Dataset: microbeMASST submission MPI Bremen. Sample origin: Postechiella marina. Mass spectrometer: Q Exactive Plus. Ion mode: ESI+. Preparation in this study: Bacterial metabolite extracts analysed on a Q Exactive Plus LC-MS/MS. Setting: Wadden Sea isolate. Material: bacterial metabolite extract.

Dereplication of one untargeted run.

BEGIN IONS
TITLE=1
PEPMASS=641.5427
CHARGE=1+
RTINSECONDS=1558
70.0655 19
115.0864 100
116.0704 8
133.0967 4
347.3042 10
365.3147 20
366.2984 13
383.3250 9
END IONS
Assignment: Likely formula C37H72N2O6 ([M+H]+, ion C37H73N2O6+). Estimated probability 0.92.
Peaks: 70.0655 = C4H8N+ | 115.0864 = C5H11N2O+ | 116.0704 = C5H10NO2+ | 133.0967 = C5H13N2O2+ | 347.3042 = C22H39N2O+ | 365.3147 = C22H41N2O2+ | 366.2984 = C22H40NO3+ | 383.3250 = C22H43N2O3+
Chance of each structure for C37H72N2O6 [M+H]+: 0.12 CC(C)CCCCCCCCCCCC(CC(=O)NC(CCCN)C(=O)O)OC(=O)CC(O)CCCCCCCCCC(C)C (in silico) | 0.04 CC(C)CCCCCCCCCCCC(O)CC(=O)NC(CCCN)C(=O)OC(CCCCCCCCCC(C)C)CC(=O)O (in silico) | 0.84 none of these

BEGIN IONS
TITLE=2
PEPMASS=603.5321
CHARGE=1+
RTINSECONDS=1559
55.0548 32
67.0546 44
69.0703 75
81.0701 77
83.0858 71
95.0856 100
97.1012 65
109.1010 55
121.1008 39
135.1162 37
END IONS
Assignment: Likely formula C39H72O5 ([M+H-H2O]+, ion C39H71O4+). Estimated probability 0.94.
Peaks: 55.0548 = C4H7+ | 67.0546 = C5H7+ | 69.0703 = C5H9+ | 81.0701 = C6H9+ | 83.0858 = C6H11+ | 95.0856 = C7H11+ | 97.1012 = C7H13+ | 109.1010 = C8H13+ | 121.1008 = C9H13+ | 135.1162 = C10H15+

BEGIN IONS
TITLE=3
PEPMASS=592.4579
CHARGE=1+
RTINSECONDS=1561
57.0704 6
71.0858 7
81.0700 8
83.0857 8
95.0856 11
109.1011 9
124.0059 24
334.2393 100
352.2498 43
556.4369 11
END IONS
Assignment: Likely formula C32H65NO6S ([M+H]+, ion C32H66NO6S+). Estimated probability 0.95.
Peaks: 57.0704 = C4H9+ | 71.0858 = C5H11+ | 81.0700 = C6H9+ | 83.0857 = C6H11+ | 95.0856 = C7H11+ | 109.1011 = C8H13+ | 124.0059 = C2H6NO3S+ | 334.2393 = C17H36NO3S+ | 352.2498 = C17H38NO4S+ | 556.4369 = C32H62NO4S+ (loss of 2 H2O)
Chance of each structure for C32H65NO6S [M+H]+: 0.23 CC(C)CCCCCCCCCCCC(O)C(CS(=O)(=O)O)NC(=O)C(O)CCCCCCCCCCC(C)C | 0.03 CCCCCCCCCCCCCCC(O)C(CS(=O)(=O)O)NC(=O)C(O)CCCCCCCCCCCCC | 0.74 none of these

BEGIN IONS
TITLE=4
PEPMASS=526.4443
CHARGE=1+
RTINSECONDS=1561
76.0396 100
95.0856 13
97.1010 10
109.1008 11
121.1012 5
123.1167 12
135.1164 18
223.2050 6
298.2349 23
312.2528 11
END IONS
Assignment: The ion is C31H60NO5+. Estimated probability 1.00.
Peaks: 76.0396 = C2H6NO2+ | 95.0856 = C7H11+ | 97.1010 = C7H13+ | 109.1008 = C8H13+ | 121.1012 = C9H13+ | 123.1167 = C9H15+ | 135.1164 = C10H15+ | 223.2050 = C15H27O+ | 312.2528 = C18H34NO3+

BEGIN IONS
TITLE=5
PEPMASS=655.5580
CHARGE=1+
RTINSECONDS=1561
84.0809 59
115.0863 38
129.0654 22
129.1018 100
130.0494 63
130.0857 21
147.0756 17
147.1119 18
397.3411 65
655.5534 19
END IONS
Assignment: Likely formula C38H74N2O6 ([M+H]+, ion C38H75N2O6+). Estimated probability 0.99.
Peaks: 84.0809 = C5H10N+ | 115.0863 = C5H11N2O+ | 129.0654 = C5H9N2O2+ | 129.1018 = C6H13N2O+ | 130.0494 = C5H8NO3+ | 130.0857 = C6H12NO2+ | 147.0756 = C5H11N2O3+ | 147.1119 = C6H15N2O2+ | 397.3411 = C23H45N2O3+ | 655.5534 = C38H75N2O6+ precursor

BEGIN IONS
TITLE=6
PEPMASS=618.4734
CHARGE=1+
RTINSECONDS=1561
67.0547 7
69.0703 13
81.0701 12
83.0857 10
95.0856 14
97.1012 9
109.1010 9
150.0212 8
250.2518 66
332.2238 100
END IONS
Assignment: The ion is C34H68NO6S+. Likely class: Fatty Acyls. Estimated probability 0.99.
Peaks: 67.0547 = C5H7+ | 69.0703 = C5H9+ | 81.0701 = C6H9+ | 83.0857 = C6H11+ | 95.0856 = C7H11+ | 97.1012 = C7H13+ | 109.1010 = C8H13+ | 150.0212 = C4H8NO3S+ | 250.2518 = C17H32N+ | 332.2238 = C17H34NO3S+

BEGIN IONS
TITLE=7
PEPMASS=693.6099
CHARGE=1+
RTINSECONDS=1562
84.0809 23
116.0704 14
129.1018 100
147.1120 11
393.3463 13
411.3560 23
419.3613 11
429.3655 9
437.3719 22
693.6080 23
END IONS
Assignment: Likely formula C42H80N2O5 ([M+H]+, ion C42H81N2O5+). Likely class: Carboxylic acids and derivatives. Estimated probability 0.95.
Peaks: 84.0809 = C5H10N+ | 116.0704 = C5H10NO2+ | 129.1018 = C6H13N2O+ | 147.1120 = C6H15N2O2+ | 393.3463 = C24H45N2O2+ | 411.3560 = C24H47N2O3+ | 419.3613 = C26H47N2O2+ | 437.3719 = C26H49N2O3+ | 693.6080 = C42H81N2O5+ precursor
Chance of each structure for C42H80N2O5 [M+H]+: 0.07 CCCCCCCCC=CCCCCCCCC(=O)OC(CCCCCCCCCCCCCCC)CC(=O)NC(CCCCN)C(=O)O (in silico) | 0.03 CCCCCCCCCCCCCCCC(CC(=O)NC(CCCN)C(=O)O)OC(=O)CCCCCCCCCC1CC1CCCCCC | 0.90 none of these

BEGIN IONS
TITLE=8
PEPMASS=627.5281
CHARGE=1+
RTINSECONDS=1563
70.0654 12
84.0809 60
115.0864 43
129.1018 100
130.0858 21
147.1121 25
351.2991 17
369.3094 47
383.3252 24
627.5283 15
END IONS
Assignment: Likely formula C36H70N2O6 ([M+H]+, ion C36H71N2O6+). Estimated probability 0.98.
Peaks: 70.0654 = C4H8N+ | 84.0809 = C5H10N+ | 115.0864 = C5H11N2O+ | 129.1018 = C6H13N2O+ | 130.0858 = C6H12NO2+ | 147.1121 = C6H15N2O2+ | 351.2991 = C21H39N2O2+ | 369.3094 = C21H41N2O3+ | 383.3252 = C22H43N2O3+ | 627.5283 = C36H71N2O6+ precursor

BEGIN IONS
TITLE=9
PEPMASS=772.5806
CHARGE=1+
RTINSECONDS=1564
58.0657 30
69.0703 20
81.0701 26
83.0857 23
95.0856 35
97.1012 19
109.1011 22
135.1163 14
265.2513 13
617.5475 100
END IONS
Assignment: Lipid PE 38:2 (C43H82NO8P, [M+H]+); chains and positions are not fixed. Estimated probability 0.97.
Peaks: 58.0657 = C3H8N+ | 69.0703 = C5H9+ | 81.0701 = C6H9+ | 83.0857 = C6H11+ | 95.0856 = C7H11+ | 97.1012 = C7H13+ | 109.1011 = C8H13+ | 135.1163 = C10H15+ | 265.2513 = C18H33O+ | 617.5475 = C40H73O4+ (loss of C3H10NO4P)

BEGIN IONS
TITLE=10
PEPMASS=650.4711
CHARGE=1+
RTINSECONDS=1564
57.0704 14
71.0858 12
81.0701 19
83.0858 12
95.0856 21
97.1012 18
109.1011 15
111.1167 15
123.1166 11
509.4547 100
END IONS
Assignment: The ion is C34H69NO8P+. Estimated probability 1.00.
Peaks: 57.0704 = C4H9+ | 71.0858 = C5H11+ | 81.0701 = C6H9+ | 83.0858 = C6H11+ | 95.0856 = C7H11+ | 97.1012 = C7H13+ | 109.1011 = C8H13+ | 111.1167 = C8H15+ | 123.1166 = C9H15+ | 509.4547 = C32H61O4+ (loss of C2H8NO4P)

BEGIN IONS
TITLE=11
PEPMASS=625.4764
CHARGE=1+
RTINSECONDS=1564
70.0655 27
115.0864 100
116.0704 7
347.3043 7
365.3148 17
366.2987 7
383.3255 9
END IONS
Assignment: Likely formula C35H64N2O7 ([M+H]+, ion C35H65N2O7+). Likely class: Carboxylic acids and derivatives. Estimated probability 0.98.
Peaks: 70.0655 = C4H8N+ | 115.0864 = C5H11N2O+ | 116.0704 = C5H10NO2+ | 347.3043 = C22H39N2O+ | 365.3148 = C22H41N2O2+ | 366.2987 = C22H40NO3+ | 383.3255 = C22H43N2O3+

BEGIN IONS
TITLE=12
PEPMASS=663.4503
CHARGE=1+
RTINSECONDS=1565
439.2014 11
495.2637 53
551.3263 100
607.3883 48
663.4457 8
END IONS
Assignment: C42H63O4P, seen as [M+H]+. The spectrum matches Tris(2,4-di-tert-butylphenyl)phosphate, CC(C)(C)c1cc(C(C)(C)C)ccc1OP(=O)(Oc1ccc(C(C)(C)C)cc1C(C)(C)C)Oc1ccc(C(C)(C)C)cc1C(C)(C)C (MSI level 2).
Peaks: 439.2014 = C26H32O4P+ | 495.2637 = C30H40O4P+ (loss of C12H24) | 551.3263 = C34H48O4P+ (loss of C8H16) | 607.3883 = C38H56O4P+ (loss of C4H8) | 663.4457 = C42H64O4P+ precursor

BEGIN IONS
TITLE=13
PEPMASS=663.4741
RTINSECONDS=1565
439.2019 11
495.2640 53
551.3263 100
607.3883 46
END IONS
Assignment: Not annotated.

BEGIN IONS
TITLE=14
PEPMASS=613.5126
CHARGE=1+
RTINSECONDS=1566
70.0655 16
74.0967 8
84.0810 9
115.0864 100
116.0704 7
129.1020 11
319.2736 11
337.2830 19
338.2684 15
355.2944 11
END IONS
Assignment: Likely formula C35H68N2O6 ([M+H]+, ion C35H69N2O6+). Likely class: Carboxylic acids and derivatives. Estimated probability 0.97.
Peaks: 70.0655 = C4H8N+ | 74.0967 = C4H12N+ | 84.0810 = C5H10N+ | 115.0864 = C5H11N2O+ | 116.0704 = C5H10NO2+ | 129.1020 = C6H13N2O+ | 319.2736 = C20H35N2O+ | 337.2830 = C20H37N2O2+ | 338.2684 = C20H36NO3+ | 355.2944 = C20H39N2O3+
Chance of each structure for C35H68N2O6 [M+H]+: 0.13 CC(C)CCCCCCCCCC(O)CC(=O)OC(CCCCCCCCCC(C)C)CC(=O)NC(CCCN)C(=O)O (in silico) | 0.87 none of these

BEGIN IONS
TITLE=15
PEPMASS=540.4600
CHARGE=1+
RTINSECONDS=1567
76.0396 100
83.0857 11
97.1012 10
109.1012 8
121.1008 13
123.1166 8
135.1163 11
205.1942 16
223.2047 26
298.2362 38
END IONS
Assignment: The ion is C32H62NO5+. Estimated probability 1.00.
Peaks: 76.0396 = C2H6NO2+ | 83.0857 = C6H11+ | 97.1012 = C7H13+ | 109.1012 = C8H13+ | 121.1008 = C9H13+ | 123.1166 = C9H15+ | 135.1163 = C10H15+ | 205.1942 = C15H25+ | 223.2047 = C15H27O+ | 298.2362 = C17H32NO3+

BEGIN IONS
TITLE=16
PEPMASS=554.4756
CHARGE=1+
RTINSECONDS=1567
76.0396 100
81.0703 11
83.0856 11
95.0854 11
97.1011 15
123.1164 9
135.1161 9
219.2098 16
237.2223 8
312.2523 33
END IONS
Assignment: The ion is C33H64NO5+. Likely class: Carboxylic acids and derivatives. Estimated probability 1.00.
Peaks: 76.0396 = C2H6NO2+ | 81.0703 = C6H9+ | 83.0856 = C6H11+ | 95.0854 = C7H11+ | 97.1011 = C7H13+ | 123.1164 = C9H15+ | 135.1161 = C10H15+ | 219.2098 = C16H27+ | 312.2523 = C18H34NO3+

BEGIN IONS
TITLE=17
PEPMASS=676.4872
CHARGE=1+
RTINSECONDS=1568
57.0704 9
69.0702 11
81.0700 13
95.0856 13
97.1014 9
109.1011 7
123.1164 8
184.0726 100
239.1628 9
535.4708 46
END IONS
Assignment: The ion is C36H71NO8P+. Likely class: Glycerophospholipids. Estimated probability 1.00.
Peaks: 57.0704 = C4H9+ | 69.0702 = C5H9+ | 81.0700 = C6H9+ | 95.0856 = C7H11+ | 97.1014 = C7H13+ | 109.1011 = C8H13+ | 123.1164 = C9H15+ | 184.0726 = C5H15NO4P+ | 239.1628 = C14H23O3+ | 535.4708 = C34H63O4+ (loss of C2H8NO4P)

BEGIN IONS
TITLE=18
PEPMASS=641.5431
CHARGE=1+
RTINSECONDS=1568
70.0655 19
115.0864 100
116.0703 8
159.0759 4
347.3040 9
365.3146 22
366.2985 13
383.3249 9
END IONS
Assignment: Likely formula C37H72N2O6 ([M+H]+, ion C37H73N2O6+). Likely class: Carboxylic acids and derivatives. Estimated probability 0.92.
Peaks: 70.0655 = C4H8N+ | 115.0864 = C5H11N2O+ | 116.0703 = C5H10NO2+ | 159.0759 = C6H11N2O3+ | 347.3040 = C22H39N2O+ | 365.3146 = C22H41N2O2+ | 366.2985 = C22H40NO3+ | 383.3249 = C22H43N2O3+
Chance of each structure for C37H72N2O6 [M+H]+: 0.12 CC(C)CCCCCCCCCCCC(CC(=O)NC(CCCN)C(=O)O)OC(=O)CC(O)CCCCCCCCCC(C)C (in silico) | 0.04 CC(C)CCCCCCCCCCCC(O)CC(=O)NC(CCCN)C(=O)OC(CCCCCCCCCC(C)C)CC(=O)O (in silico) | 0.84 none of these

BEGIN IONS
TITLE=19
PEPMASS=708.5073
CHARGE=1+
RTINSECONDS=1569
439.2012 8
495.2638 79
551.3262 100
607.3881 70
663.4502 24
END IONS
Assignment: No confident match or formula.

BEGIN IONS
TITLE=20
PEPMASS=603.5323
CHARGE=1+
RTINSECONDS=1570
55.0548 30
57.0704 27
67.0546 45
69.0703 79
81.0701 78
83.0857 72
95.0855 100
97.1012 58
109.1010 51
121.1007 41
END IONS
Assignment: Likely formula C39H72O5 ([M+H-H2O]+, ion C39H71O4+). Estimated probability 0.94.
Peaks: 55.0548 = C4H7+ | 57.0704 = C4H9+ | 67.0546 = C5H7+ | 69.0703 = C5H9+ | 81.0701 = C6H9+ | 83.0857 = C6H11+ | 95.0855 = C7H11+ | 97.1012 = C7H13+ | 109.1010 = C8H13+ | 121.1007 = C9H13+
